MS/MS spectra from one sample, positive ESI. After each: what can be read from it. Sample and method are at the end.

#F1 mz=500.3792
57.0341 9 C3H5O+
59.0499 100 C3H7O+
117.0911 34 C6H13O2+
175.1329 7 C9H19O3+
276.9503 11
338.8011 10
What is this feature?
PPG (8), CC(O)COC(C)COC(C)COC(C)COC(C)COC(C)COC(C)COC(C)CO or a close isomer (C24H50O9, [M+NH4]+). Class: Organooxygen compounds. (p = 0.98). Observed at 15.2 min.
Chance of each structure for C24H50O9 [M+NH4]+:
  PPG (8), CC(O)COC(C)COC(C)COC(C)COC(C)COC(C)COC(C)COC(C)CO (40%)
  CC(O)COC(C)COC(C)COC(C)COCC(C)OCC(C)OCC(C)OCC(C)O (10%)
  other (50%)

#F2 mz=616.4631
57.0343 16 C3H5O+
59.0499 100 C3H7O+
71.0861 5 C5H11+
87.0272 4
89.0603 42 C4H9O2+
117.0913 36 C6H13O2+
133.0859 22 C6H13O3+
465.8282 4
Annotation?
PPG (10), CC(O)COC(C)COC(C)COC(C)COC(C)COC(C)COC(C)COC(C)COC(C)COC(C)CO or a close isomer (C30H62O11, [M+NH4]+). Class: Organooxygen compounds. (p = 0.96). Observed at 15.3 min.
Chance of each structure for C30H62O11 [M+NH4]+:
  PPG (10), CC(O)COC(C)COC(C)COC(C)COC(C)COC(C)COC(C)COC(C)COC(C)COC(C)CO (34%)
  other (66%)

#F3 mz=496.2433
59.0498 6 C3H7O+
99.0443 9 C5H7O2+
120.9664 15
164.0082 5 C2H8NNaO4P+
184.0735 8
195.0028 7 C3H9NaO6P+
333.2422 11 C21H33O3+ (C2H7NNaO4P lost)
355.2224 11
373.2348 7
435.1908 22 C21H33NaO6P+ (C2H7NO lost)
453.2010 100 C21H35NaO7P+ (C2H5N lost)
454.2049 13
What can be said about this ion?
Composition C23H40NNaO7P+; not identified further. Class: Glycerophospholipids. (p = 0.98). Observed at 15.3 min.

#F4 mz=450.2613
62.0608 23 C2H8NO+
81.0704 8 C6H9+
95.0861 9 C7H11+
109.1014 6 C8H13+
121.1015 5 C9H13+
135.1170 4 C10H15+
155.0103 6 C3H8O5P+
235.2053 5 C16H27O+
278.2479 11 C18H32NO+ (C3H9O6P lost)
309.2422 100 C19H33O3+ (C2H8NO4P lost)
310.2462 9
What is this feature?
LPE 16:2, C21H40NO7P, [M+H]+; lysophosphatidylethanolamine by its class-specific fragments. Observed at 15.3 min.

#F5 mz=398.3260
59.0499 20 C3H7O+
60.0816 15 C3H10N+
69.0705 15 C5H9+
81.0704 4 C6H9+
85.0289 100 C4H5O2+
109.1016 4 C8H13+
111.1171 15 C8H15+
117.0916 5 C6H13O2+
339.2522 6
398.3267 42 C23H44NO4+ (precursor)
Which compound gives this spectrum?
Level 3: CAR 16:1 | C23H43NO4 | [M+H]+. Observed at 15.3 min.

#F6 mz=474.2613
62.0608 87 C2H8NO+
67.0548 29 C5H7+
79.0548 19 C6H7+
81.0704 31 C6H9+
91.0547 26 C7H7+
93.0705 28 C7H9+
95.0859 24 C7H11+
105.0703 18 C8H9+
107.0859 24 C8H11+
119.0859 39 C9H11+
120.9666 22
121.1013 18 C9H13+
129.0546 22 C6H9O3+
131.0858 18 C10H11+
133.1013 23 C10H13+
147.1168 19 C11H15+
173.1323 18 C13H17+
175.1482 44 C13H19+
302.2480 37 C20H32NO+ (C3H9O6P lost)
333.2423 100 C21H33O3+ (C2H8NO4P lost)
430.2050 64
431.2087 25
Best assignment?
[M+H]+ of LPE 18:4, C23H40NO7P (rule-based lipid annotation). Observed at 15.3 min.

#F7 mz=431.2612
59.0499 1 C3H7O+
69.0702 1 C5H9+
81.0703 1 C6H9+
91.0579 1
98.9845 14
139.0153 1
208.9531 2
315.0951 1
354.7965 1
414.4996 1
431.2618 100 C20H40NaO8+ (precursor)
Annotation?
Composition C20H40NaO8+; not identified further. This ion alone may not settle the call. (p = 0.90). Observed at 15.3 min.

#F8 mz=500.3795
57.0342 10 C3H5O+
59.0499 100 C3H7O+
115.0757 4 C6H11O2+
117.0912 35 C6H13O2+
276.9500 10
336.8018 7
338.8005 10
364.7791 7
Best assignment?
PPG (8), CC(O)COC(C)COC(C)COC(C)COC(C)COC(C)COC(C)COC(C)CO or a close isomer (C24H50O9, [M+NH4]+). Class: Organooxygen compounds. (p = 0.98). Observed at 15.3 min.
Chance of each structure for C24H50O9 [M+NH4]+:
  PPG (8), CC(O)COC(C)COC(C)COC(C)COC(C)COC(C)COC(C)COC(C)CO (40%)
  CC(O)COC(C)COC(C)COC(C)COCC(C)OCC(C)OCC(C)OCC(C)O (10%)
  other (50%)

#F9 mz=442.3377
57.0342 7 C3H5O+
59.0500 100 C3H7O+
115.0757 4 C6H11O2+
117.0912 36 C6H13O2+
139.0156 7
175.1331 6 C9H19O3+
What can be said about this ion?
PPG (7), CC(O)COC(C)COC(C)COC(C)COC(C)COC(C)COC(C)CO or a close isomer (C21H44O8, [M+NH4]+). Class: Organooxygen compounds. (p = 0.92). Observed at 15.4 min.
Chance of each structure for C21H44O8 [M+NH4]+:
  PPG (7), CC(O)COC(C)COC(C)COC(C)COC(C)COC(C)COC(C)CO (34%)
  CC(O)COCC(C)OCC(C)OCC(C)OCC(C)OCC(C)OCC(C)O (6%)
  other (60%)

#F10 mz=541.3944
57.0342 7 C3H5O+
59.0499 100 C3H7O+
101.0601 15
115.0755 6 C6H11O2+
117.0913 24 C6H13O2+
Annotation?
PPG (9), C27H56O10, [M+H]+, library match (level 2). SMILES CC(O)COC(C)COC(C)COC(C)COC(C)COC(C)COC(C)COC(C)COC(C)CO Stereochemistry is not determined. Compound class: Organic oxygen compounds > Organooxygen compounds. Observed at 15.4 min.

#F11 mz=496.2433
59.0499 4 C3H7O+
99.0442 7 C5H7O2+
120.9661 14
145.9980 5 C2H6NNaO3P+
164.0088 7 C2H8NNaO4P+
176.9924 5 C3H7NaO5P+
184.0729 6
195.0028 9 C3H9NaO6P+
333.2413 8 C19H34NaO3+ (C4H6NO4P lost)
355.2235 11
373.2348 10
435.1898 20
453.2011 100 C21H35NaO7P+ (C2H5N lost)
454.2046 9
Identity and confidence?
Composition C23H40NNaO7P+; not identified further. Class: Glycerophospholipids. (p = 0.98). Observed at 15.4 min.

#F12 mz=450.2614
62.0608 22 C2H8NO+
81.0704 7 C6H9+
95.0859 10 C7H11+
107.0859 4 C8H11+
109.1015 7 C8H13+
121.1013 5 C9H13+
135.1169 5 C10H15+
155.0101 6 C3H8O5P+
235.2062 5 C16H27O+
278.2477 12 C18H32NO+ (C3H9O6P lost)
309.2421 100 C19H33O3+ (C2H8NO4P lost)
310.2452 9
What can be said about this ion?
[M+H]+ of LPE 16:2, C21H40NO7P (rule-based lipid annotation). Double-bond position and branching are not determined. Observed at 15.4 min.

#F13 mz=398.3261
57.0706 5 C4H9+
59.0499 25 C3H7O+
60.0815 16 C3H10N+
66.8860 10
69.0704 19 C5H9+
71.0862 5 C5H11+
85.0289 100 C4H5O2+
111.1171 19 C8H15+
117.0912 6 C6H13O2+
339.2516 8
398.3265 37 C23H44NO4+ (precursor)
Which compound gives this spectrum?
[M+H]+ of CAR 16:1, C23H43NO4 (rule-based lipid annotation). Double-bond position and branching are not determined. Observed at 15.4 min.

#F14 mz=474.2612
62.0608 89 C2H8NO+
67.0549 32 C5H7+
79.0548 20 C6H7+
81.0704 28 C6H9+
91.0546 27 C7H7+
93.0703 27 C7H9+
95.0859 24 C7H11+
105.0702 17 C8H9+
107.0859 16 C8H11+
109.1014 18 C8H13+
119.0857 34 C9H11+
121.1016 22 C9H13+
129.0547 18 C6H9O3+
133.1010 27 C10H13+
147.1165 18 C11H15+
171.1163 16 C13H15+
175.1482 41 C13H19+
241.1955 18 C18H25+
302.2466 22
333.2419 100
430.2045 47
431.2090 16
Which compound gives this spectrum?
Fragments are those of a lysophosphatidylethanolamine. Mass fits LPE 18:4, C23H40NO7P, as [M+H]+. Observed at 15.4 min.

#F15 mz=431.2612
59.0498 1 C3H7O+
81.0703 1 C6H9+
89.0601 1 C4H9O2+
91.0578 1
98.9845 18
208.9530 1
315.0951 1
326.3055 1
344.9779 1
361.0291 1
431.2620 100 C20H40NaO8+ (precursor)
Annotation?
Composition C20H40NaO8+; not identified further. This ion alone may not settle the call. (p = 0.91). Observed at 15.4 min.

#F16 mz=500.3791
57.0342 8 C3H5O+
59.0499 100 C3H7O+
117.0913 30 C6H13O2+
175.1329 6 C9H19O3+
276.9504 9
338.8019 11
Best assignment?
PPG (8), CC(O)COC(C)COC(C)COC(C)COC(C)COC(C)COC(C)COC(C)CO or a close isomer (C24H50O9, [M+NH4]+). Class: Organooxygen compounds. (p = 0.98). Observed at 15.4 min.
Chance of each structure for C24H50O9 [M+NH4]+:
  PPG (8), CC(O)COC(C)COC(C)COC(C)COC(C)COC(C)COC(C)COC(C)CO (40%)
  CC(O)COC(C)COC(C)COC(C)COCC(C)OCC(C)OCC(C)OCC(C)O (10%)
  other (50%)

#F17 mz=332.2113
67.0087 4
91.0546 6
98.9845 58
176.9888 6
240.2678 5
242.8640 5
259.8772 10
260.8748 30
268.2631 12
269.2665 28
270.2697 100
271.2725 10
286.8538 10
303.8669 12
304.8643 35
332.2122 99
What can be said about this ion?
Unassigned. Observed at 15.4 min.

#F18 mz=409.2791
59.0499 15 C3H7O+
89.0603 7 C4H9O2+
101.0601 100 C5H9O2+
Identity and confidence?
Composition C20H41O8+; not identified further. (p = 0.92). Observed at 15.4 min.
Chance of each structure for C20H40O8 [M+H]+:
  CC(=O)OCC(C)OCC(C)OCC(C)OCC(C)OCC(C)OCC(C)O (in silico) (11%)
  CC(=O)OC(C)COC(C)COC(C)COC(C)COC(C)COC(C)CO (in silico) (8%)
  other (81%)

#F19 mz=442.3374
57.0342 9 C3H5O+
59.0499 100 C3H7O+
81.0705 5 C6H9+
117.0911 32 C6H13O2+
139.0155 6
175.1333 6 C9H19O3+
Which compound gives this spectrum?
PPG (7), CC(O)COC(C)COC(C)COC(C)COC(C)COC(C)COC(C)CO or a close isomer (C21H44O8, [M+NH4]+). Class: Organooxygen compounds. (p = 0.91). Observed at 15.5 min.
Chance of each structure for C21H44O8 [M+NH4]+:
  PPG (7), CC(O)COC(C)COC(C)COC(C)COC(C)COC(C)COC(C)CO (33%)
  CC(O)COCC(C)OCC(C)OCC(C)OCC(C)OCC(C)OCC(C)O (6%)
  other (61%)

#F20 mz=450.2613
62.0608 22 C2H8NO+
81.0704 9 C6H9+
95.0858 10 C7H11+
109.1015 7 C8H13+
121.1015 5 C9H13+
135.1167 5 C10H15+
155.0103 6 C3H8O5P+
235.2055 5 C16H27O+
278.2476 11 C18H32NO+ (C3H9O6P lost)
309.2421 100
310.2448 11
Identity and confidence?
Lipid: LPE 16:2 (C21H40NO7P, [M+H]+). Double-bond position and branching are not determined. Observed at 15.5 min.

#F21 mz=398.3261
57.0706 5 C4H9+
59.0499 27 C3H7O+
60.0815 16 C3H10N+
67.0799 8
69.0705 24 C5H9+
71.0862 6 C5H11+
85.0289 100 C4H5O2+
85.1017 5 C6H13+
101.0600 6 C5H9O2+
111.1172 20 C8H15+
117.0915 6 C6H13O2+
339.2530 6 C20H35O4+ (C3H9N lost)
398.3264 37 C23H44NO4+ (precursor)
Annotation?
Lipid: CAR 16:1 (C23H43NO4, [M+H]+). The chain is known only by its carbons and double bonds. Observed at 15.5 min.

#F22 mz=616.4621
57.0344 5 C3H5O+
57.0705 7 C4H9+
59.0499 100 C3H7O+
71.0858 5 C5H11+
85.1017 7 C6H13+
89.0600 41 C4H9O2+
115.0749 4 C6H11O2+
117.0912 37 C6H13O2+
133.0858 18 C6H13O3+
139.0034 4
157.9972 4
175.1333 4 C9H19O3+
177.1122 6 C8H17O4+
392.9895 5
Annotation?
PPG (10), CC(O)COC(C)COC(C)COC(C)COC(C)COC(C)COC(C)COC(C)COC(C)COC(C)CO or a close isomer (C30H62O11, [M+NH4]+). Class: Organooxygen compounds. (p = 0.96). Observed at 15.5 min.
Chance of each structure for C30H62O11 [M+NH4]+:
  PPG (10), CC(O)COC(C)COC(C)COC(C)COC(C)COC(C)COC(C)COC(C)COC(C)COC(C)CO (34%)
  other (66%)

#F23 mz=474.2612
62.0608 99 C2H8NO+
67.0549 31 C5H7+
79.0547 22 C6H7+
81.0704 23 C6H9+
91.0547 29 C7H7+
93.0702 27 C7H9+
95.0860 24 C7H11+
105.0704 17 C8H9+
107.0860 18 C8H11+
119.0857 35 C9H11+
121.1012 19 C9H13+
129.0545 20 C6H9O3+
133.1012 30 C10H13+
147.1165 19 C11H15+
161.1323 17 C12H17+
175.1479 44 C13H19+
241.1950 17 C18H25+
259.2056 15 C18H27O+
302.2471 32
333.2421 100 C21H33O3+ (C2H8NO4P lost)
430.2054 48
431.2090 20
Identity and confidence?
Level 3: LPE 18:4 | C23H40NO7P | [M+H]+. Observed at 15.5 min.

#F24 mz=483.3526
57.0343 8 C3H5O+
59.0499 100 C3H7O+
89.0601 9
101.0601 17
115.0755 4 C6H11O2+
117.0912 20 C6H13O2+
311.2569 9
What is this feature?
Tentative: PPG (8) (C24H50O9, [M+H]+), C(C)(COC(C)COC(C)COC(C)COC(C)COC(C)CO)OCC(C)OCC(C)O, or a close isomer. Belongs to Organic oxygen compounds / Organooxygen compounds. Observed at 15.5 min.

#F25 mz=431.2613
59.0498 1 C3H7O+
75.0001 1
81.0703 1 C6H9+
89.0603 1 C4H9O2+
91.0580 1
98.9845 16
133.0858 1 C6H13O3+
208.9533 2
326.3048 4
354.7961 1
361.0271 2
371.2399 1
431.2621 100 C20H40NaO8+ (precursor)
What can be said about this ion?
Composition C20H40NaO8+; not identified further. This ion alone may not settle the call. (p = 0.91). Observed at 15.5 min.

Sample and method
Sample origin: Bathymodiolus childressi
Instrument: Q Exactive
Preparation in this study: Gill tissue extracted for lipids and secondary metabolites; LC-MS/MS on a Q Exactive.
Sample metadata: material: gill tissue
Project: Bathymodiolus comp
Keywords: metabolomics
